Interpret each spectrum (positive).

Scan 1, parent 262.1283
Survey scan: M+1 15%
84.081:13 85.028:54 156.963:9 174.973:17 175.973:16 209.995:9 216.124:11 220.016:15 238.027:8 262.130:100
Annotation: [M+H]+ of CAR 4:1;O2, C11H19NO6 (rule-based lipid annotation). Eluted at 1.3 min. Energy setting: 32.
Peak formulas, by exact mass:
  84.081 = C5H10N+
  85.028 = C4H5O2+
  216.124 = C10H18NO4+
  262.130 = C11H20NO6+ precursor

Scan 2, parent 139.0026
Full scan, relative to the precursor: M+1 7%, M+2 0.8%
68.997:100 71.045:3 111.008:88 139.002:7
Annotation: Ion formula C6H3O4+; adduct and structure open. May be an in-source fragment. Confidence 0.96. Eluted at 1.3 min. Energy setting: 32.
Peak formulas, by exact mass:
  68.997 = C3HO2+
  111.008 = C5H3O3+
  139.002 = C6H3O4+ precursor

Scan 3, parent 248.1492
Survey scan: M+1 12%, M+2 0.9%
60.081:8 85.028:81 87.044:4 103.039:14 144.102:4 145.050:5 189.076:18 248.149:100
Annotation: CAR 4:0;O, C11H21NO5, [M+H]+ (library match). Class: acylcarnitine. Eluted at 1.3 min. Energy setting: 32.
Peak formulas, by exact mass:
  60.081 = C3H10N+
  85.028 = C4H5O2+
  103.039 = C4H7O3+
  144.102 = C7H14NO2+
  189.076 = C8H13O5+
  248.149 = C11H22NO5+ precursor

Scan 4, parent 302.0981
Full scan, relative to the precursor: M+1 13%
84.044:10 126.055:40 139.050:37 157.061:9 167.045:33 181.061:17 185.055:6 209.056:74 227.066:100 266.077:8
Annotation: Ion formula C11H16N3O7+; adduct and structure open. Confidence 0.99. Eluted at 1.2 min. Energy setting: 32.
Peak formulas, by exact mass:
  84.044 = C4H6NO+
  126.055 = C6H8NO2+
  139.050 = C6H7N2O2+
  157.061 = C6H9N2O3+
  167.045 = C7H7N2O3+
  181.061 = C8H9N2O3+
  185.055 = C7H9N2O4+
  209.056 = C9H9N2O4+
  227.066 = C9H11N2O5+
  266.077 = C11H12N3O5+

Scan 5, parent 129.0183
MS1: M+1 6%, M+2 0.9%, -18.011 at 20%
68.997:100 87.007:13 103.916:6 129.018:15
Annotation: Ion formula C5H5O4+; adduct and structure open. May be an in-source fragment. Confidence 0.98. Eluted at 1.3 min. Energy setting: 32.
Peak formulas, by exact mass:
  68.997 = C3HO2+
  87.007 = C3H3O3+
  129.018 = C5H5O4+ precursor

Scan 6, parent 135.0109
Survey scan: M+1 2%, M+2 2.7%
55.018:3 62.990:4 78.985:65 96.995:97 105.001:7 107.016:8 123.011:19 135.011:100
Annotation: Best ion formula, uncertain: C4H7O3S+. Confidence 0.57. Eluted at 1.3 min. Energy setting: 32.
Peak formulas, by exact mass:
  78.985 = CH3O2S+
  96.995 = CH5O3S+
  105.001 = C3H5O2S+
  107.016 = C3H7O2S+
  135.011 = C4H7O3S+ precursor

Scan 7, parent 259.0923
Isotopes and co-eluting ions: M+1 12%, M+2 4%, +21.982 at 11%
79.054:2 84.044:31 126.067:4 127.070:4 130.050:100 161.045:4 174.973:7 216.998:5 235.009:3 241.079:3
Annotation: Ion formula C10H15N2O6+; adduct and structure open. Class: Carboxylic acids and derivatives. Confidence 1.00. Eluted at 1.4 min. Energy setting: 32.
Peak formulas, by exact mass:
  84.044 = C4H6NO+
  130.050 = C5H8NO3+

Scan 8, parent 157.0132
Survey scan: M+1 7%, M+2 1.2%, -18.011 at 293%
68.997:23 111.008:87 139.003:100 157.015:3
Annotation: Ion formula C6H5O5+; adduct and structure open. May be an in-source fragment. Confidence 1.00. Eluted at 1.3 min. Energy setting: 32.
Peak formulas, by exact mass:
  68.997 = C3HO2+
  111.008 = C5H3O3+

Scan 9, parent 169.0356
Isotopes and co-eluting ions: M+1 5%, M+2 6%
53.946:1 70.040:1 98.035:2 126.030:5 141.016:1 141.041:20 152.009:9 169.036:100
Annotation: [M+H]+ of Uric acid (C5H4N4O3); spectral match. c1(=O)[nH]c(=O)[nH]c2[nH]c(=O)[nH]c12. (Organoheterocyclic compounds / Imidazopyrimidines). Eluted at 1.2 min. Energy setting: 32.
Peak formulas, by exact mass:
  98.035 = C3H4N3O+
  126.030 = C4H4N3O2+
  141.041 = C4H5N4O2+
  169.036 = C5H5N4O3+ precursor

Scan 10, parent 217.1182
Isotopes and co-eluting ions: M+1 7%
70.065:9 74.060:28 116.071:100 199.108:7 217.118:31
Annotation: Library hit: H-thr-pro-oh; C9H16N2O4; [M+H]+; CC(O)C(N)C(=O)N1CCCC1C(=O)O. (Organic acids and derivatives > Carboxylic acids and derivatives). Eluted at 1.4 min. Energy setting: 32.
Peak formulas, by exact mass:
  70.065 = C4H8N+ pyrrolinium (proline/pyrrolidine immonium)
  74.060 = C3H8NO+
  116.071 = C5H10NO2+ from *N1CCCC1C(=O)O
  199.108 = C9H15N2O3+
  217.118 = C9H17N2O4+ precursor

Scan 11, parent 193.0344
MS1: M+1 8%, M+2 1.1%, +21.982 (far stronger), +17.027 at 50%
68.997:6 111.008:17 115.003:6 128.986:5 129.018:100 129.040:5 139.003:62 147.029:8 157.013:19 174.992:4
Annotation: [M+H]+ of Citric acid (C6H8O7); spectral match. C(=O)(O)CC(O)(CC(=O)O)C(=O)O. Compound class: Carboxylic acids and derivatives. Eluted at 1.3 min. Energy setting: 32.
Peak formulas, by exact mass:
  68.997 = C3HO2+
  111.008 = C5H3O3+
  115.003 = C4H3O4+
  129.018 = C5H5O4+
  147.029 = C5H7O5+
  157.013 = C6H5O5+

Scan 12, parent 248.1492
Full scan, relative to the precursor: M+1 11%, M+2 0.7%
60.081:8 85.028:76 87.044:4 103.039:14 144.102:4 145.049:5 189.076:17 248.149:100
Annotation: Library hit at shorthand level: CAR 4:0;O | C11H21NO5 | [M+H]+. Only the carbons, unsaturation and extra oxygens of the chain are known. Belongs to acylcarnitine. Eluted at 1.3 min. Energy setting: 32.
Peak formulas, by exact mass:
  60.081 = C3H10N+
  85.028 = C4H5O2+
  103.039 = C4H7O3+
  144.102 = C7H14NO2+
  189.076 = C8H13O5+
  248.149 = C11H22NO5+ precursor

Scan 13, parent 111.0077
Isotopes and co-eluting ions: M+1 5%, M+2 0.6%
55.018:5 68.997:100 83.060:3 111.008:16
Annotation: Ion formula C5H3O3+; adduct and structure open. Confidence 0.96. Eluted at 1.3 min. Energy setting: 32.
Peak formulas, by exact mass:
  55.018 = C3H3O+
  68.997 = C3HO2+
  111.008 = C5H3O3+ precursor

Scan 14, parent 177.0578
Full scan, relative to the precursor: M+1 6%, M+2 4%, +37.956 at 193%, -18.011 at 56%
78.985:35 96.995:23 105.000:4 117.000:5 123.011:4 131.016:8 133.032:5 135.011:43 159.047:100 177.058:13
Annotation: Best ion formula, uncertain: C7H13O3S+. Confidence 0.83. Eluted at 1.3 min. Energy setting: 32.
Peak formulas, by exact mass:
  78.985 = CH3O2S+
  96.995 = CH5O3S+
  117.000 = C4H5O2S+
  131.016 = C5H7O2S+
  133.032 = C5H9O2S+
  135.011 = C4H7O3S+
  159.047 = C7H11O2S+
  177.058 = C7H13O3S+ precursor

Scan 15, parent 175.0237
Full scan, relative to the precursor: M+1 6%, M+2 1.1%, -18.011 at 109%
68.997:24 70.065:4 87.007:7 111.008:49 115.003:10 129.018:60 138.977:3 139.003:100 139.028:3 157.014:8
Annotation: Ion formula C6H7O6+; adduct and structure open. May be an in-source fragment. Confidence 1.00. Eluted at 1.3 min. Energy setting: 32.
Peak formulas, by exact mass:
  68.997 = C3HO2+
  87.007 = C3H3O3+
  111.008 = C5H3O3+
  115.003 = C4H3O4+
  129.018 = C5H5O4+
  157.014 = C6H5O5+

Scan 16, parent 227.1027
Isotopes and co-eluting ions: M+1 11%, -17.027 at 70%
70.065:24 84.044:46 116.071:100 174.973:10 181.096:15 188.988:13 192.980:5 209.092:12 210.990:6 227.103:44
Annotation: Level 2: PyroGlu-Pro | C10H14N2O4 | [M+H]+ | O=C1CCC(C(=O)N2CCCC2C(=O)O)N1. Compound class: Organic acids and derivatives / Carboxylic acids and derivatives. Eluted at 1.4 min. Energy setting: 32.
Peak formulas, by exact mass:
  70.065 = C4H8N+ pyrrolinium (proline/pyrrolidine immonium)
  84.044 = C4H6NO+ from *C1CCC(=O)N1
  116.071 = C5H10NO2+
  181.096 = C9H13N2O2+
  209.092 = C10H13N2O3+
  227.103 = C10H15N2O4+ precursor

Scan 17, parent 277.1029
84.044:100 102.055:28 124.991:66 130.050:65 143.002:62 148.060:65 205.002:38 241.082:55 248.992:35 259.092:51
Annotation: Likely formula C10H16N2O7 ([M+H]+, ion C10H17N2O7+). Class: Carboxylic acids and derivatives. Confidence 0.98. Eluted at 1.2 min. Energy setting: 32.
Peak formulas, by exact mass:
  84.044 = C4H6NO+
  102.055 = C4H8NO2+
  130.050 = C5H8NO3+
  148.060 = C5H10NO4+
  241.082 = C10H13N2O5+
  259.092 = C10H15N2O6+

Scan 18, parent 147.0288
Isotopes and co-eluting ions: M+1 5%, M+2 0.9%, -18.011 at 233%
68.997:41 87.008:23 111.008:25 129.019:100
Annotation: Ion formula C5H7O5+; adduct and structure open. May be an in-source fragment. Confidence 1.00. Eluted at 1.3 min. Energy setting: 32.
Peak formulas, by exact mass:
  68.997 = C3HO2+
  87.008 = C3H3O3+
  111.008 = C5H3O3+
  129.019 = C5H5O4+

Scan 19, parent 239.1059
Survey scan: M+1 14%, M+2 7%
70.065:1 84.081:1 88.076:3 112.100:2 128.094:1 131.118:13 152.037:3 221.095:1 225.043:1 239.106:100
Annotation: C8H18N2O4S, seen as [M+H]+. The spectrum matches 4-(2-Hydroxyethyl)-1-piperazineethanesulfonic acid, N1(CCS(=O)(=O)[O-])CC[NH+](CCO)CC1 (MSI level 2). Belongs to Organoheterocyclic compounds > Diazinanes. Eluted at 1.3 min. Energy setting: 32.
Peak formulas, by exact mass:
  70.065 = C4H8N+
  84.081 = C5H10N+
  88.076 = C4H10NO+
  131.118 = C6H15N2O+
  152.037 = C4H10NO3S+
  221.095 = C8H17N2O3S+
  239.106 = C8H19N2O4S+ precursor

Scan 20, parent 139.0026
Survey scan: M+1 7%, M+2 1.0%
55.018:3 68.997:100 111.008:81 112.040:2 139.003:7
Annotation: Ion formula C6H3O4+; adduct and structure open. Confidence 1.00. Eluted at 1.3 min. Energy setting: 32.
Peak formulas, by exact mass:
  68.997 = C3HO2+
  111.008 = C5H3O3+
  139.003 = C6H3O4+ precursor
Structure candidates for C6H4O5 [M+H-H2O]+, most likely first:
  2-hydroxy-6-oxopyran-4-carboxylic acid, O=C(O)c1cc(O)oc(=O)c1: 5%
  4-hydroxy-6-oxopyran-3-carboxylic acid, O=C(O)c1coc(=O)cc1O: 5%
  4-hydroxy-6-oxopyran-2-carboxylic acid, O=C(O)c1cc(O)cc(=O)o1: 4%
  other: 86%

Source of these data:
Source: Homo sapiens
Acquired on: Thermo Q Exactive HF-X Orbitrap
Material: seminal plasma
Clinical group: normal semen quality
Birth outcome: Not-live birth
Sample: chromatography: Reversed phase; Acquity UPLC HSS T3 C18 (100 x 2.1mm, 1.8um); seminal quality: NSQ
Study: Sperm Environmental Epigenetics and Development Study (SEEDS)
